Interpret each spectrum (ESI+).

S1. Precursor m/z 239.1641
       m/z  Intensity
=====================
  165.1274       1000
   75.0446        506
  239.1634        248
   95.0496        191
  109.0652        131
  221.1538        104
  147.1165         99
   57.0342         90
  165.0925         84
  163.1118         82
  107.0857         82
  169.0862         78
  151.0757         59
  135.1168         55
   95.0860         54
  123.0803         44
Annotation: The ion is C14H23O3+. Observed at 403 s.

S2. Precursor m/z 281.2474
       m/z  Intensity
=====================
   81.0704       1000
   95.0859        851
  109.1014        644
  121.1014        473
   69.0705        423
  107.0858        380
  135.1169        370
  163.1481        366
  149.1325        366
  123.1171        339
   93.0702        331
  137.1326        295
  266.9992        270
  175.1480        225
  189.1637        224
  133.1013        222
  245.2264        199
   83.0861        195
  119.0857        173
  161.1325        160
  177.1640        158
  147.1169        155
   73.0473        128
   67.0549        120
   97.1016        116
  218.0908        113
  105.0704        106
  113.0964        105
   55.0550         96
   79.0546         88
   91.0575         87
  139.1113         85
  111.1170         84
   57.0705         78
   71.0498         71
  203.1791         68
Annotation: The ion is C18H33O2+. Observed at 408 s.

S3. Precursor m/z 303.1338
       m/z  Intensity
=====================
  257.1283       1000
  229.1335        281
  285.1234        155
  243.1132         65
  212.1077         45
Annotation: Likely formula C16H18N2O4 ([M+H]+, ion C16H19N2O4+). Observed at 407 s.
Candidates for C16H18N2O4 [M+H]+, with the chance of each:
C=CC1=C(C)C(=CC2=C(C)C(CCC(=O)O)C(=O)N2)NC1=O 0.10
CCC1=C(C)C(=O)NC1=CC1=NC(=O)C(CCC(=O)O)=C1C (in silico) 0.07
not listed 0.83

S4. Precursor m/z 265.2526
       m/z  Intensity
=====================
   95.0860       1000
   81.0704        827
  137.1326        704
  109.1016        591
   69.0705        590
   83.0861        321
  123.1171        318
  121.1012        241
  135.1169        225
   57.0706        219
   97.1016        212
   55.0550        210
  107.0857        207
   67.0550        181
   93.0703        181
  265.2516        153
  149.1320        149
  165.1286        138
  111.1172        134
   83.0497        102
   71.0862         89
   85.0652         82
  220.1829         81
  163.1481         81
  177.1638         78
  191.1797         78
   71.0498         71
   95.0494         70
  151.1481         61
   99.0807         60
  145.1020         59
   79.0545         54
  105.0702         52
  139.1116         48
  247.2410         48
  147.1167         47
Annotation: The ion is C18H33O+. Observed at 415 s.

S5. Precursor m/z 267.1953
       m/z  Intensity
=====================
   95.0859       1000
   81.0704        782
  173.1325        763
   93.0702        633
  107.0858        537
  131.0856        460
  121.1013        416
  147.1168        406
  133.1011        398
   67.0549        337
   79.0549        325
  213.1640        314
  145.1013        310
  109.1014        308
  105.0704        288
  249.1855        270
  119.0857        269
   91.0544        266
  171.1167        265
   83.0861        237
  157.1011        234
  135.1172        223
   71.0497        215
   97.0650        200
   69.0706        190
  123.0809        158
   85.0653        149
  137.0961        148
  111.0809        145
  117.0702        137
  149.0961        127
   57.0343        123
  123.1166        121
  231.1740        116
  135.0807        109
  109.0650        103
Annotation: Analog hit: FA 18:2;O3 | [M+H-H2O]+ | delta -44.0262 | -C2H4O. That gives C16H27O3+. The formula is firmer than the structure. Observed at 413 s.

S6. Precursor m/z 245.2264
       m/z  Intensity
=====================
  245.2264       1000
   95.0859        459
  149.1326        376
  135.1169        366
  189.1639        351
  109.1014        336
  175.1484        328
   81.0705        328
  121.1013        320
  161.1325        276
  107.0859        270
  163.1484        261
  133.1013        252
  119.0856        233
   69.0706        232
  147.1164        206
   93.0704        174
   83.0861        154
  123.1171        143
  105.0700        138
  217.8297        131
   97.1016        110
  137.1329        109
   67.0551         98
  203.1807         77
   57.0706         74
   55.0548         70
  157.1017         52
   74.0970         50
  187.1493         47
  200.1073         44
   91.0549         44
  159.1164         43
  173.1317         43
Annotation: The ion is C18H29+. Observed at 418 s.
Candidates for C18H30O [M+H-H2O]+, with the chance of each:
octadeca-7,9,12,15-tetraen-6-ol, CCC=CCC=CCC=CC=CC(O)CCCCC 0.44
octadeca-3,6,10,12-tetraen-9-ol, CCC=CCC=CCC(O)C=CC=CCCCCC 0.06
octadeca-4,6,9,12-tetraen-3-ol, CCCCCC=CCC=CCC=CC=CC(O)CC 0.04
not listed 0.46

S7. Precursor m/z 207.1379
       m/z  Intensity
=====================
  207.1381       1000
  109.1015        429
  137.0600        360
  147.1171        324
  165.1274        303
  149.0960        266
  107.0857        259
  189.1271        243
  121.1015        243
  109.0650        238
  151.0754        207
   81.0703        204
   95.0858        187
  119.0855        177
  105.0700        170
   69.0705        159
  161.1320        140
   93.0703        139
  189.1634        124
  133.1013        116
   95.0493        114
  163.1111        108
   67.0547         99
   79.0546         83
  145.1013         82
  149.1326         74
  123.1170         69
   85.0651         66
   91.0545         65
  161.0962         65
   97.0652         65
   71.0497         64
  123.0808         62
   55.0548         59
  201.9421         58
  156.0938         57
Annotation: The ion is C13H19O2+. Observed at 407 s.

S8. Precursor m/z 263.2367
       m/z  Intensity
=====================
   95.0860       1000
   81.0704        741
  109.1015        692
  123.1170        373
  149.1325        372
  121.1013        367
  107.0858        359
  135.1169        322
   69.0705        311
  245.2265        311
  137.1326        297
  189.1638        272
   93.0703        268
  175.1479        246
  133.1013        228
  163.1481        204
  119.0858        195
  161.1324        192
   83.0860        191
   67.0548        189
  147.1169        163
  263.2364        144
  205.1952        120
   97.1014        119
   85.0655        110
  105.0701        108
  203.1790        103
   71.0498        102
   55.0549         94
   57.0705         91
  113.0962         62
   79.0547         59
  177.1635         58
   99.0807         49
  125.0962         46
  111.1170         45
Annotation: The ion is C18H31O+. Observed at 413 s.

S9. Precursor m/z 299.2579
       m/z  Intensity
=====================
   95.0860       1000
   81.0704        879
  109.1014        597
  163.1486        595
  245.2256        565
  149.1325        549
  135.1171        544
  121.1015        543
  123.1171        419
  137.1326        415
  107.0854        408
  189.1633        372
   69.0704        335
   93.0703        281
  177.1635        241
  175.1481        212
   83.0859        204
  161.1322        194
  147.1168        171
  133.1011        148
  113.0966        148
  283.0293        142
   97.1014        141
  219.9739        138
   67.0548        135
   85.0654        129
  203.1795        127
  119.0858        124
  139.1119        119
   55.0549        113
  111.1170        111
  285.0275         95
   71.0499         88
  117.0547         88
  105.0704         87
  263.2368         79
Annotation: The ion is C18H35O3+. Observed at 414 s.

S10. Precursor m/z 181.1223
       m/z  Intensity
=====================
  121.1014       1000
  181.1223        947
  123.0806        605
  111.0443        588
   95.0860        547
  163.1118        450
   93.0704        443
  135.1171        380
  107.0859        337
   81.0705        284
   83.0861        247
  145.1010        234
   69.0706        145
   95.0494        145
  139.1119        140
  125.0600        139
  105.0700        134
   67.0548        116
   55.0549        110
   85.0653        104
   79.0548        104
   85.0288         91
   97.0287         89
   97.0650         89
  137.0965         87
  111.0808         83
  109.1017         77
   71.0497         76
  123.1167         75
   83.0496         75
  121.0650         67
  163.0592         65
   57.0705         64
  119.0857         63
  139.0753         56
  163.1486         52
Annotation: The ion is C11H17O2+. Observed at 416 s.

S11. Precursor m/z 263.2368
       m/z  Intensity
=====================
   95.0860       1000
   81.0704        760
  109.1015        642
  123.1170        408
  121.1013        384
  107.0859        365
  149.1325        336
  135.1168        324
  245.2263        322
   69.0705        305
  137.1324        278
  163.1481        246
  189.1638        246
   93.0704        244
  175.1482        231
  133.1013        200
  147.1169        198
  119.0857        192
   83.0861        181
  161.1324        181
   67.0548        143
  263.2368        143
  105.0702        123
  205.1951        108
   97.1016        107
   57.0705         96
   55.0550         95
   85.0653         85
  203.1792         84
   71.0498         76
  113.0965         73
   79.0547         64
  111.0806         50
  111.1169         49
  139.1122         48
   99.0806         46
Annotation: The ion is C18H31O+. Observed at 407 s.

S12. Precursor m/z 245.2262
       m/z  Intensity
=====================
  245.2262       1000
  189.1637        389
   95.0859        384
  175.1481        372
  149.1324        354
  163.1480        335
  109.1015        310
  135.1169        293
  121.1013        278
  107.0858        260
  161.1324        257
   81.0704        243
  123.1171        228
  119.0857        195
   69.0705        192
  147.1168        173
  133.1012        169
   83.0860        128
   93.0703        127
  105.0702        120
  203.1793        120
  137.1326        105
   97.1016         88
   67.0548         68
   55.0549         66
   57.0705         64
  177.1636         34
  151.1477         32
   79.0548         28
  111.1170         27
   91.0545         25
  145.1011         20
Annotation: The ion is C18H29+. Observed at 413 s.

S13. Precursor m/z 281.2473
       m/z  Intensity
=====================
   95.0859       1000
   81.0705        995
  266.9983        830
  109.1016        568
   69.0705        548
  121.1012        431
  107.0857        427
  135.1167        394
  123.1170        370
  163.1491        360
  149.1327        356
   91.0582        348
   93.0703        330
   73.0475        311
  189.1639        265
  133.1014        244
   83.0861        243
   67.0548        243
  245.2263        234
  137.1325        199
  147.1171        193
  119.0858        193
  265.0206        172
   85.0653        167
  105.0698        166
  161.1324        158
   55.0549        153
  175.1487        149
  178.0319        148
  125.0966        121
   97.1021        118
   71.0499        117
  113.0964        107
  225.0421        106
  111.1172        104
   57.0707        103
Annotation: The ion is C18H33O2+. Observed at 414 s.

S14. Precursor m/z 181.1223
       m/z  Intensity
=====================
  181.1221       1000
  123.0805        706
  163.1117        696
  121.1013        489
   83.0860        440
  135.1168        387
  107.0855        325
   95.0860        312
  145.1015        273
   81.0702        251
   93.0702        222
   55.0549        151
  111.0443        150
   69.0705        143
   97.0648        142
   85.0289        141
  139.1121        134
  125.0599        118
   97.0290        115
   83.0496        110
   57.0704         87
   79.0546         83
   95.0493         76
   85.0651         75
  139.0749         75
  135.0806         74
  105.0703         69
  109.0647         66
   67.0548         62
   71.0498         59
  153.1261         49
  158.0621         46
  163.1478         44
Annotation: The ion is C11H17O2+. Observed at 401 s.

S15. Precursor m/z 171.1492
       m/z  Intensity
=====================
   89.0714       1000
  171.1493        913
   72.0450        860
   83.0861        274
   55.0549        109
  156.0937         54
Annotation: Likely formula C9H18N2O ([M+H]+, ion C9H19N2O+). Observed at 409 s.
Candidates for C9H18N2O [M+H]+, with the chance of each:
3-Cyclohexyl-1,1-dimethylurea, CN(C)C(=O)NC1CCCCC1 0.28
not listed 0.72

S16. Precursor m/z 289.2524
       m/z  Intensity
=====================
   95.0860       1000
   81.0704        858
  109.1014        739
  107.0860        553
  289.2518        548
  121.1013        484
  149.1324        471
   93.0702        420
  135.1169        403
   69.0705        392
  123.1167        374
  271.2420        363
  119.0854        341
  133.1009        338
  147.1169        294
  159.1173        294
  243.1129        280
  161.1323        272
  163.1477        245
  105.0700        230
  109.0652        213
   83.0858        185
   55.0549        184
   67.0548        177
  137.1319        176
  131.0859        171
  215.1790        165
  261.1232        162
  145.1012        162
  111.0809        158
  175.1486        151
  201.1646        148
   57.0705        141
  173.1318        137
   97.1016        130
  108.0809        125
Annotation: The ion is C20H33O+. Observed at 400 s.

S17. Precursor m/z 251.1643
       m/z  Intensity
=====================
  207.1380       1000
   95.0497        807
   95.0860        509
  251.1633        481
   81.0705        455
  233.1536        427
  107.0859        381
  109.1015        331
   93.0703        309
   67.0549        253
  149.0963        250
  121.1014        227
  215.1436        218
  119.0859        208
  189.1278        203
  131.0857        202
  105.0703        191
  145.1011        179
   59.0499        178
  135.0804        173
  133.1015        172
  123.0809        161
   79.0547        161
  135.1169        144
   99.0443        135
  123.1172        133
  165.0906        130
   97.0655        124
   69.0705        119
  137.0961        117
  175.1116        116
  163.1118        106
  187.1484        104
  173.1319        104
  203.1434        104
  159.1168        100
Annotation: Likely formula C15H22O3 ([M+H]+, ion C15H23O3+). Observed at 419 s.

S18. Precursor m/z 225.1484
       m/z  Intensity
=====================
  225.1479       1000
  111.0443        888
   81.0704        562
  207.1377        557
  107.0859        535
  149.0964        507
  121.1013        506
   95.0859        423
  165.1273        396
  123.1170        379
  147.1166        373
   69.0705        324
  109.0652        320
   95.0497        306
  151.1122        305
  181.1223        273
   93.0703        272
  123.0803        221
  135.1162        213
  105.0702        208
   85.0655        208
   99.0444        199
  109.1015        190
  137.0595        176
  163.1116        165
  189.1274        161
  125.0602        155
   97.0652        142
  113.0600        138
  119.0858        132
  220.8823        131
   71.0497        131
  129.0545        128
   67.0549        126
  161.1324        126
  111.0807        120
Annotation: The ion is C13H21O3+. Observed at 398 s.

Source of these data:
Source: Phormidium molle SAG 26.99
Mass spectrometer: Q Exactive HF
Study design: A panel of cyanobacterial strains was grown and sampled as culture supernatant (solid-phase extracted) and as cell pellet extract for non-targeted LC-MS/MS metabolomics. The study supports a native metabolomics screen for chymotrypsin-binding protease inhibitors. Blanks, a medium control and a QC are included.
Extract: solid-phase extraction of supernatant
Method: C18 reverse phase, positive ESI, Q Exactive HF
Material: culture supernatant (SPE)
Study: Native metabolomics cyanobacteria protease screen
